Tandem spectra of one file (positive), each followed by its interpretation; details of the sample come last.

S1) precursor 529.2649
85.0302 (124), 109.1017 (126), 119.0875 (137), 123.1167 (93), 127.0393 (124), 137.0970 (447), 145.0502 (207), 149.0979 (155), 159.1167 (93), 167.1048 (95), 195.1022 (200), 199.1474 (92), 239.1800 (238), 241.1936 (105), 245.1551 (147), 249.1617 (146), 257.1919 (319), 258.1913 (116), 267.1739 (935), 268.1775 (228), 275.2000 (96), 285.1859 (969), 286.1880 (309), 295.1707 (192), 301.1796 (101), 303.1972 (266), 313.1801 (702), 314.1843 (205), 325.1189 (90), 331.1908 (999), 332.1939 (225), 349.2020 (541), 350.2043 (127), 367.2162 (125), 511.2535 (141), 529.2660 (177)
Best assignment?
Composition C26H41O11+; not identified further. Estimated probability 0.98. tR 243 s.
Peak assignments: 529.2660: C26H41O11+ precursor | 511.2535: C26H39O10+ (H2O lost) | 349.2020: C20H29O5+ | 331.1908: C20H27O4+ | 303.1972: C19H27O3+ | 301.1796: C19H25O3+ | 285.1859: C19H25O2+ | 257.1919: C18H25O+ | 245.1551: C16H21O2+ | 239.1800: C18H23+ | 195.1022: C11H15O3+ | 159.1167: C12H15+ | 145.0502: C6H9O4+ | 137.0970: C9H13O+ | 127.0393: C6H7O3+ | 123.1167: C9H15+ | 109.1017: C8H13+

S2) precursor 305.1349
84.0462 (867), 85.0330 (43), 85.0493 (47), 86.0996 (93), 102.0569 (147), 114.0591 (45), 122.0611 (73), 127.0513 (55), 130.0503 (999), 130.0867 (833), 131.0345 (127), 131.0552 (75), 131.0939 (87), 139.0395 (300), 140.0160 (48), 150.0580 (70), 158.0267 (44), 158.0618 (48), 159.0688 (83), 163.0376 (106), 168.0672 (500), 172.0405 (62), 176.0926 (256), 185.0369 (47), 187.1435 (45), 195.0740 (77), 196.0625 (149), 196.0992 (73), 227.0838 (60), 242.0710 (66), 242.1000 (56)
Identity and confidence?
Likely formula C12H20N2O7 ([M+H]+, ion C12H21N2O7+). Likely class: Carboxylic acids and derivatives. Estimated probability 0.94. tR 36 s.
Peak assignments: 176.0926: C7H14NO4+ | 172.0405: C10H6NO2+ | 168.0672: C8H10NO3+ | 139.0395: C7H7O3+ | 131.0345: C5H7O4+ | 130.0867: C6H12NO2+ | 130.0503: C5H8NO3+ | 127.0513: C5H7N2O2+ | 122.0611: C7H8NO+
Ranked candidates for C12H20N2O7 [M+H]+: CCOC(=O)CCC(NC(=O)CCC(N)C(=O)O)C(=O)O (in silico) 17% | something else 83%

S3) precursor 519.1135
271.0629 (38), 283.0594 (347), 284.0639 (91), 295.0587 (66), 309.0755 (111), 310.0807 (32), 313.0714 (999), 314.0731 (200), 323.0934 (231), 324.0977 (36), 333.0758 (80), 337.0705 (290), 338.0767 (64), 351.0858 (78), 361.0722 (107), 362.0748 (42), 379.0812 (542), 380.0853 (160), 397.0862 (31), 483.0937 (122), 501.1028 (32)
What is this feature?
Likely formula C24H22O13 ([M+H]+, ion C24H23O13+). Likely class: Flavonoids. Estimated probability 0.97. tR 246 s.
Peak assignments: 483.0937: C24H19O11+ (2 H2O lost) | 379.0812: C21H15O7+ | 361.0722: C21H13O6+ | 337.0705: C19H13O6+ | 333.0758: C20H13O5+ | 323.0934: C19H15O5+ | 313.0714: C17H13O6+ | 309.0755: C18H13O5+
Ranked candidates for C24H22O13 [M+H]+: O=C(O)CC(=O)OCC1OC(c2c(O)cc(O)c3c(=O)cc(-c4ccc(O)cc4)oc23)C(O)C(O)C1O 11% | O=C(O)CC(=O)OCC1OC(c2c(O)cc3oc(-c4ccc(O)cc4)cc(=O)c3c2O)C(O)C(O)C1O (in silico) 9% | something else 80%

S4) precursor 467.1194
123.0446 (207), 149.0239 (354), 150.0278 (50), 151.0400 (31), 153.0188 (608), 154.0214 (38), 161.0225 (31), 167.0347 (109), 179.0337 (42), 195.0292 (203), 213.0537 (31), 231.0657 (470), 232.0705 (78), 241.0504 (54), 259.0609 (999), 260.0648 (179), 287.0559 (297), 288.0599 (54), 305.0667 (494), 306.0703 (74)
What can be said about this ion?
Taxifolin 7-glucoside, O=C1c2c(O)cc(OC3OC(CO)C(O)C(O)C3O)cc2OC(c2ccc(O)c(O)c2)C1O or a close isomer (C21H22O12, [M+H]+). Likely class: Flavonoids. Estimated probability 0.95. tR 202 s.
Peak assignments: 305.0667: C15H13O7+ | 287.0559: C15H11O6+ | 259.0609: C14H11O5+ | 241.0504: C14H9O4+ | 231.0657: C13H11O4+ | 195.0292: C9H7O5+ | 179.0337: C9H7O4+ | 167.0347: C8H7O4+ | 153.0188: C7H5O4+ | 149.0239: C8H5O3+ | 123.0446: C7H7O2+
Ranked candidates for C21H22O12 [M+H]+: Taxifolin 7-glucoside, O=C1c2c(O)cc(OC3OC(CO)C(O)C(O)C3O)cc2OC(c2ccc(O)c(O)c2)C1O 9% | Taxifolin-3-glucoside, O=C1c2c(O)cc(O)cc2OC(c2ccc(O)c(O)c2)C1OC1OC(CO)C(O)C(O)C1O 5% | O=C1c2c(O)cc(O)cc2OC(c2ccc(O)c(OC3OC(CO)C(O)C(O)C3O)c2)C1O 4% | something else 82%

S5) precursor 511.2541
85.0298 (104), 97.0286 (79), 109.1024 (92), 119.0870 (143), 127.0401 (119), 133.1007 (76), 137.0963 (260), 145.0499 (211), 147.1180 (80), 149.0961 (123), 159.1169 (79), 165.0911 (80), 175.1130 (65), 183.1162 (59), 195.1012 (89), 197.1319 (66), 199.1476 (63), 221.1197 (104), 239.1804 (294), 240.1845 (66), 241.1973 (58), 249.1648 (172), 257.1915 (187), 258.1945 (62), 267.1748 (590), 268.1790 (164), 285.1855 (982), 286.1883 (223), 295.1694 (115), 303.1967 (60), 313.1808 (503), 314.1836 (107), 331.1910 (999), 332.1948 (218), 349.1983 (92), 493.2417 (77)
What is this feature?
Composition C26H39O10+; not identified further. Estimated probability 0.96. tR 242 s.
Peak assignments: 331.1910: C20H27O4+ | 313.1808: C20H25O3+ | 303.1967: C19H27O3+ | 285.1855: C19H25O2+ | 267.1748: C19H23O+ | 257.1915: C18H25O+ | 249.1648: C19H21+ | 241.1973: C18H25+ | 239.1804: C18H23+ | 175.1130: C12H15O+ | 165.0911: C10H13O2+ | 159.1169: C12H15+ | 149.0961: C10H13O+ | 147.1180: C11H15+ | 145.0499: C6H9O4+ | 137.0963: C9H13O+ | 127.0401: C6H7O3+ | 119.0870: C9H11+ | 109.1024: C8H13+ | 97.0286: C5H5O2+

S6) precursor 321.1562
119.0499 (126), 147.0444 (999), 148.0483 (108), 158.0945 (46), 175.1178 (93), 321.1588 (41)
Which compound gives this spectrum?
Likely formula C15H20N4O4 ([M+H]+, ion C15H21N4O4+). Estimated probability 1.00. tR 94 s.
Peak assignments: 321.1588: C15H21N4O4+ precursor | 147.0444: C9H7O2+ | 119.0499: C8H7O+
Ranked candidates for C15H20N4O4 [M+H]+: N=C(N)NCCCC(NC(=O)C=Cc1ccc(O)cc1)C(=O)O (in silico) 11% | NC(N)=NCCCC(N)C(=O)OC(=O)C=Cc1ccc(O)cc1 4% | N=C(NCCCC(N)C(=O)O)NC(=O)C=Cc1ccc(O)cc1 (in silico) 4% | something else 81%

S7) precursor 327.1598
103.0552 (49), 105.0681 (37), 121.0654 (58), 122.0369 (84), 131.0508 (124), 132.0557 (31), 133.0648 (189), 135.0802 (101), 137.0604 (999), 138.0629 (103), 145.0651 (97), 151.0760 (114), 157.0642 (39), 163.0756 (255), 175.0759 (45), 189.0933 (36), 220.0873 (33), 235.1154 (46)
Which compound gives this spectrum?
Composition C20H23O4+; not identified further. Estimated probability 1.00. tR 220 s.
Peak assignments: 175.0759: C11H11O2+ | 163.0756: C10H11O2+ | 151.0760: C9H11O2+ | 145.0651: C10H9O+ | 137.0604: C8H9O2+ | 135.0802: C9H11O+ | 133.0648: C9H9O+ | 121.0654: C8H9O+ | 103.0552: C8H7+
Ranked candidates: Secoisolariciresinol, COc1cc(CC(CO)C(CO)Cc2ccc(O)c(OC)c2)ccc1O as [M+H-2H2O]+ 30% | COc1ccc2c(c1)CC(C1COc3ccc(OC)cc3C1)CO2 as [M+H]+ 3% | something else 67%

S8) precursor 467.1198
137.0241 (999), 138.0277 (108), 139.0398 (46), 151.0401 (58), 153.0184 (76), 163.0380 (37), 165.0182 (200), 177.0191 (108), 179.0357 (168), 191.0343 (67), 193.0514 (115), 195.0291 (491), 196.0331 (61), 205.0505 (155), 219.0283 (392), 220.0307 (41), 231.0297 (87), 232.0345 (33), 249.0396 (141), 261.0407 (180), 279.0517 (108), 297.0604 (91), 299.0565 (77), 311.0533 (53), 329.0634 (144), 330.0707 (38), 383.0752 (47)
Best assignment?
Likely formula C21H22O12 ([M+H]+, ion C21H23O12+). Estimated probability 0.97. tR 177 s.
Peak assignments: 299.0565: C16H11O6+ | 297.0604: C13H13O8+ | 279.0517: C13H11O7+ | 261.0407: C13H9O6+ | 249.0396: C12H9O6+ | 231.0297: C12H7O5+ | 205.0505: C11H9O4+ | 195.0291: C9H7O5+ | 193.0514: C10H9O4+ | 191.0343: C10H7O4+ | 177.0191: C9H5O4+ | 165.0182: C8H5O4+ | 153.0184: C7H5O4+ | 151.0401: C8H7O3+ | 139.0398: C7H7O3+ | 137.0241: C7H5O3+

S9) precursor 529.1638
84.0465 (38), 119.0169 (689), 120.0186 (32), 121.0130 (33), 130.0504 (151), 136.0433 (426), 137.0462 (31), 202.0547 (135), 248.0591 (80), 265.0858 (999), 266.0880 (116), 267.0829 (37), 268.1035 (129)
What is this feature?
Composition C18H33N4O10S2+; not identified further. Estimated probability 0.99. tR 23 s.
Peak assignments: 202.0547: C8H12NO3S+ | 136.0433: C4H10NO2S+ | 130.0504: C5H8NO3+ | 119.0169: C4H7O2S+

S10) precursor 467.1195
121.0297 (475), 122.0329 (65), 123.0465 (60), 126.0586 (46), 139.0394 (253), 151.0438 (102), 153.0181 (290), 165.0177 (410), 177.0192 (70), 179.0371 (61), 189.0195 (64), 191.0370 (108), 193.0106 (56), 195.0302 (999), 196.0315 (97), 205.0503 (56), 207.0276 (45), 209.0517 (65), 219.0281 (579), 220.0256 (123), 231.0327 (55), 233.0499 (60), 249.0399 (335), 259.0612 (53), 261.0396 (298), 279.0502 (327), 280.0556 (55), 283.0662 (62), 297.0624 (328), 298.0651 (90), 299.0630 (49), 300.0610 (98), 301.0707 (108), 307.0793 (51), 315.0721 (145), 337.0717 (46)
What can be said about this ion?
Likely formula C21H22O12 ([M+H]+, ion C21H23O12+). Estimated probability 0.95. tR 47 s.
Peak assignments: 337.0717: C19H13O6+ | 315.0721: C13H15O9+ | 301.0707: C16H13O6+ | 299.0630: C9H15O11+ | 297.0624: C13H13O8+ | 283.0662: C9H15O10+ | 279.0502: C13H11O7+ | 261.0396: C13H9O6+ | 259.0612: C14H11O5+ | 249.0399: C12H9O6+ | 205.0503: C11H9O4+ | 195.0302: C9H7O5+ | 177.0192: C9H5O4+ | 153.0181: C7H5O4+ | 139.0394: C7H7O3+ | 121.0297: C7H5O2+

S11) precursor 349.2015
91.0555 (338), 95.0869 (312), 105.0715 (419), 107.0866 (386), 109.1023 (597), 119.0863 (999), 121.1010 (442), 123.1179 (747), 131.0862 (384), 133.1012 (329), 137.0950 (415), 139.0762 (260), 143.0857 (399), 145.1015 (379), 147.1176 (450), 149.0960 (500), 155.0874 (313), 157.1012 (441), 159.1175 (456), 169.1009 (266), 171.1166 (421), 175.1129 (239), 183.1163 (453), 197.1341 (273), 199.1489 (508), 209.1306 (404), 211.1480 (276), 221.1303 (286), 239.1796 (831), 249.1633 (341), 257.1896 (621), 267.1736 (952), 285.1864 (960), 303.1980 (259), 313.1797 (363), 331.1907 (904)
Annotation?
Composition C20H29O5+; not identified further. Estimated probability 1.00. tR 242 s.
Peak assignments: 331.1907: C20H27O4+ (H2O lost) | 313.1797: C20H25O3+ (2 H2O lost) | 303.1980: C19H27O3+ (CH2O2 lost) | 285.1864: C19H25O2+ (CH2O2 + H2O lost) | 239.1796: C18H23+ | 211.1480: C16H19+ | 199.1489: C15H19+ | 197.1341: C15H17+ | 175.1129: C12H15O+ | 171.1166: C13H15+ | 159.1175: C12H15+ | 157.1012: C12H13+ | 149.0960: C10H13O+ | 147.1176: C11H15+ | 145.1015: C11H13+ | 143.0857: C11H11+ | 139.0762: C8H11O2+ | 133.1012: C10H13+ | 131.0862: C10H11+ | 123.1179: C9H15+ | 121.1010: C9H13+ | 119.0863: C9H11+ | 109.1023: C8H13+ | 107.0866: C8H11+ | 95.0869: C7H11+ | 91.0555: C7H7+

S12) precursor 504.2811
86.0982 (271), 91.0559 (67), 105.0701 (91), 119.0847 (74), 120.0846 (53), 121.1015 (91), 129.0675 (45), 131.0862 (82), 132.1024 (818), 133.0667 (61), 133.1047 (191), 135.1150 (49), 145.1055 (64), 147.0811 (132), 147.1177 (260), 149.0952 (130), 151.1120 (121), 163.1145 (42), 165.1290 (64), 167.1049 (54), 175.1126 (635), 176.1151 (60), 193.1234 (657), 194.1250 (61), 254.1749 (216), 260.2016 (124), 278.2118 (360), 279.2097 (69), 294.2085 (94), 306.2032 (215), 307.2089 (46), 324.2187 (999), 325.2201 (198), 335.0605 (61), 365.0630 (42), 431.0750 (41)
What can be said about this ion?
Likely formula C24H41NO10 ([M+H]+, ion C24H42NO10+). Estimated probability 0.94. tR 241 s.
Peak assignments: 324.2187: C18H30NO4+ | 294.2085: C17H28NO3+ | 278.2118: C17H28NO2+ | 260.2016: C17H26NO+ | 254.1749: C14H24NO3+ | 193.1234: C12H17O2+ | 175.1126: C12H15O+ | 165.1290: C11H17O+ | 151.1120: C10H15O+ | 147.1177: C11H15+ | 147.0811: C10H11O+ | 132.1024: C6H14NO2+ | 131.0862: C10H11+ | 121.1015: C9H13+ | 105.0701: C8H9+
Ranked candidates for C24H41NO10 [M+H]+: CCC(C)C(NC(=O)CC1CCC(O)C1CC=CCCOC1OC(CO)C(O)C(O)C1O)C(=O)O 23% | something else 77%

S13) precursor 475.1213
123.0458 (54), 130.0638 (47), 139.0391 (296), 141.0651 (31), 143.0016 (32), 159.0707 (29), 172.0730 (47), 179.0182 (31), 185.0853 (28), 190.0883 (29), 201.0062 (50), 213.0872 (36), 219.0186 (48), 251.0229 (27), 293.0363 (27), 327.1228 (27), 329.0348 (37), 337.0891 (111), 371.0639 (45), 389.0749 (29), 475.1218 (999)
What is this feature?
Likely formula C21H24O11 ([M+Na]+, ion C21H24NaO11+). Likely class: Flavonoids. This ion alone may not settle the call. Estimated probability 0.92. tR 81 s.
Peak assignments: 475.1218: C21H24NaO11+ precursor | 371.0639: C15H15O11+ | 337.0891: C14H18NaO8+ | 139.0391: C7H7O3+

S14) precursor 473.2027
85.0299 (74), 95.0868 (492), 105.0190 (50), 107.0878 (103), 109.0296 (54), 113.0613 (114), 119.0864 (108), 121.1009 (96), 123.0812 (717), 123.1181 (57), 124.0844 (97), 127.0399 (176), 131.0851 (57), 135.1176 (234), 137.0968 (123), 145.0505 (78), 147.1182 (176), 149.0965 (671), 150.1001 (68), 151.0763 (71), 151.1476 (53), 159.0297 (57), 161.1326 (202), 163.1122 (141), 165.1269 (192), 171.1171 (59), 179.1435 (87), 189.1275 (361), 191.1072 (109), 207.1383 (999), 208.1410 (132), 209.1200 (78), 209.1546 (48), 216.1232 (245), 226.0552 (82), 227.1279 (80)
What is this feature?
Likely formula C22H32O11 ([M+H]+, ion C22H33O11+). Estimated probability 0.91. tR 216 s.
Peak assignments: 227.1279: C12H19O4+ | 209.1546: C13H21O2+ | 207.1383: C13H19O2+ | 191.1072: C12H15O2+ | 189.1275: C13H17O+ | 179.1435: C12H19O+ | 171.1171: C13H15+ | 163.1122: C11H15O+ | 161.1326: C12H17+ | 159.0297: C6H7O5+ | 151.0763: C9H11O2+ | 149.0965: C10H13O+ | 147.1182: C11H15+ | 145.0505: C6H9O4+ | 137.0968: C9H13O+ | 135.1176: C10H15+ | 127.0399: C6H7O3+ | 123.1181: C9H15+ | 123.0812: C8H11O+ | 121.1009: C9H13+ | 119.0864: C9H11+ | 109.0296: C6H5O2+ | 105.0190: C3H5O4+ | 95.0868: C7H11+

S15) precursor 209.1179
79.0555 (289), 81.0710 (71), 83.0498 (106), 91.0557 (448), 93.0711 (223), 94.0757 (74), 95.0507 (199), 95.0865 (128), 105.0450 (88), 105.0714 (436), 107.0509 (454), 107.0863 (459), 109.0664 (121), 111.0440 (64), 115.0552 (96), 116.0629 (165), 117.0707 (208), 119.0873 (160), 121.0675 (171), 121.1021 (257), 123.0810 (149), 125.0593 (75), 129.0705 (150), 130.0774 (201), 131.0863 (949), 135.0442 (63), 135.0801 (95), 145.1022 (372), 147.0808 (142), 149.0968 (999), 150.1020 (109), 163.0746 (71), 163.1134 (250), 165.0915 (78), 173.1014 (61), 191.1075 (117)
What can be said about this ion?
Composition C12H17O3+; not identified further. Estimated probability 1.00. tR 192 s.
Peak assignments: 191.1075: C12H15O2+ (H2O lost) | 165.0915: C10H13O2+ (C2H4O lost) | 163.1134: C11H15O+ (CH2O2 lost) | 149.0968: C10H13O+ (C2H4O2 lost) | 147.0808: C10H11O+ (C2H6O2 lost) | 145.1022: C11H13+ (CH2O2 + H2O lost) | 135.0801: C9H11O+ (C3H6O2 lost) | 135.0442: C8H7O2+ (C4H10O lost) | 131.0863: C10H11+ (C2H6O3 lost) | 130.0774: C10H10+• | 129.0705: C10H9+ (C2H8O3 lost) | 125.0593: C7H9O2+ (C5H8O lost) | 123.0810: C8H11O+ (C4H6O2 lost) | 121.1021: C9H13+ (C3H4O3 lost) | 117.0707: C9H9+ (C3H8O3 lost) | 116.0629: C9H8+• | 115.0552: C9H7+ (C3H10O3 lost) | 111.0440: C6H7O2+ (C6H10O lost) | 107.0863: C8H11+ | 95.0865: C7H11+ | 93.0711: C7H9+ | 83.0498: C5H7O+ | 81.0710: C6H9+ | 79.0555: C6H7+

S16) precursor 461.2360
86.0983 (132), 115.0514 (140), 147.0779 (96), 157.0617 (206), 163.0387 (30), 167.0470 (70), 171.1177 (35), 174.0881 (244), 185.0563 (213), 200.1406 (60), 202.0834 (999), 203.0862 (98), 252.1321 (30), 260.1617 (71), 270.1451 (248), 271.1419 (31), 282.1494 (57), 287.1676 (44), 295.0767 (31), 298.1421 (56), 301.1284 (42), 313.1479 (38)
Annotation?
Likely formula C18H32N6O8 ([M+H]+, ion C18H33N6O8+). Estimated probability 0.92. tR 42 s.
Peak assignments: 298.1421: C13H20N3O5+ | 287.1676: C7H23N6O6+ | 270.1451: C12H20N3O4+ | 260.1617: C11H22N3O4+ | 202.0834: C7H12N3O4+ | 200.1406: C9H18N3O2+ | 185.0563: C7H9N2O4+ | 174.0881: C6H12N3O3+ | 157.0617: C6H9N2O3+ | 147.0779: C5H11N2O3+ | 115.0514: C4H7N2O2+

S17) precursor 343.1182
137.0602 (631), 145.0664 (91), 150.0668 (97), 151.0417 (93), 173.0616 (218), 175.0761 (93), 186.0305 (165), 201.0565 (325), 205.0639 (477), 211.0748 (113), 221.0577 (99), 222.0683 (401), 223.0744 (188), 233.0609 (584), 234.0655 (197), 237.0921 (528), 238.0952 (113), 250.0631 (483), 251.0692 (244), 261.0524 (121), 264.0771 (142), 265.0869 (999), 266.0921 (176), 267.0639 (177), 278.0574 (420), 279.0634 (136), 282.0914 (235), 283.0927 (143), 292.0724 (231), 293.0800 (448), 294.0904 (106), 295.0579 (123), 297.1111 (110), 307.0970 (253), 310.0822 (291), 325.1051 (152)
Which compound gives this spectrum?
Likely formula C19H18O6 ([M+H]+, ion C19H19O6+). Estimated probability 0.97. tR 233 s.
Peak assignments: 307.0970: C19H15O4+ (2 H2O lost) | 294.0904: C18H14O4+• | 282.0914: C17H14O4+• | 278.0574: C17H10O4+• | 265.0869: C17H13O3+ (C2H6O3 lost) | 250.0631: C16H10O3+• | 237.0921: C16H13O2+ | 233.0609: C16H9O2+ | 222.0683: C15H10O2+• | 201.0565: C12H9O3+ | 175.0761: C11H11O2+ | 145.0664: C10H9O+ | 137.0602: C8H9O2+
Ranked candidates for C19H18O6 [M+H]+: Decarboxylated 8,5'-diferulic acid, COc1cc(C=Cc2cc(C=CC(=O)O)cc(OC)c2O)ccc1O 14% | COc1cc(C=Cc2cc(O)c(OC)cc2C=CC(=O)O)ccc1O 8% | something else 78%

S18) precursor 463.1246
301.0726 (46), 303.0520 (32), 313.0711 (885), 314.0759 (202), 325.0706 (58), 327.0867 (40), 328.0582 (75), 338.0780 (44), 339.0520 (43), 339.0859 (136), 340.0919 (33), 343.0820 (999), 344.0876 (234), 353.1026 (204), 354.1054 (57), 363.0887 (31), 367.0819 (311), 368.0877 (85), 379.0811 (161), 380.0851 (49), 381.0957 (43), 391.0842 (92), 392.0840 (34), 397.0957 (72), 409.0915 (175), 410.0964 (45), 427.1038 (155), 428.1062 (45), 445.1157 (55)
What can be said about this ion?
Composition C22H23O11+; not identified further. Likely class: Flavonoids. Estimated probability 1.00. tR 232 s.
Peak assignments: 445.1157: C22H21O10+ (H2O lost) | 427.1038: C22H19O9+ (2 H2O lost) | 409.0915: C22H17O8+ (3 H2O lost) | 391.0842: C22H15O7+ (H8O4 lost) | 379.0811: C21H15O7+ (CH8O4 lost) | 367.0819: C20H15O7+ (C2H8O4 lost) | 353.1026: C20H17O6+ | 343.0820: C18H15O7+ | 327.0867: C18H15O6+ | 325.0706: C18H13O6+ | 313.0711: C17H13O6+ | 301.0726: C16H13O6+

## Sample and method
Source given for the study: food metagenome
Acquired on: maXis
Material: food
Method: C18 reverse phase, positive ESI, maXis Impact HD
Extract: ethanol-water
Data set: GFOP - Food - Plate1-26;28
Keywords: Food, Global FoodOmics, GFOP, Beverage
Accession: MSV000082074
